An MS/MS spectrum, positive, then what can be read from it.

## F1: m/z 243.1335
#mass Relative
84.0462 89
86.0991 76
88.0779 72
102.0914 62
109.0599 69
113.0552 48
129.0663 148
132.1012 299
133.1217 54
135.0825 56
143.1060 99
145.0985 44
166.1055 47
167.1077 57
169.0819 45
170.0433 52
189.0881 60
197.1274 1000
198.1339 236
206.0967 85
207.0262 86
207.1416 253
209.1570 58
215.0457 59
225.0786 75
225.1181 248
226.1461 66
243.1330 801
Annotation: Likely formula C11H18N2O4 ([M+H]+, ion C11H19N2O4+). Class: Carboxylic acids and derivatives. Estimated probability 0.95. tR 132 s.
Assigned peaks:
  102.0914: C5H12NO+
  109.0599: C2H9N2O3+
  129.0663: C5H9N2O2+
  132.1012: C6H14NO2+
  133.1217: C7H17O2+
  143.1060: C8H15O2+
  167.1077: C10H15O2+ (loss of CH4N2O2)
  189.0881: C7H13N2O4+ (loss of C4H6)
  197.1274: C10H17N2O2+ (loss of CH2O2)
  243.1330: C11H19N2O4+ (precursor)
Chance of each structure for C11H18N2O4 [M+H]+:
  Pyroglutamylleucine, CC(C)CC(NC(=O)C1CCC(=O)N1)C(=O)O, p=38%
  PyroglutamylIsoleucine, CCC(C)C(NC(=O)C1CCC(=O)N1)C(=O)O, p=15%
  2-[(5-oxopyrrolidine-2-carbonyl)amino]hexanoic acid, CCCCC(NC(=O)C1CCC(=O)N1)C(=O)O, p=4%
  something else, p=43%

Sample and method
Source given for the study: Homo sapiens
Instrument: maXis
Preparation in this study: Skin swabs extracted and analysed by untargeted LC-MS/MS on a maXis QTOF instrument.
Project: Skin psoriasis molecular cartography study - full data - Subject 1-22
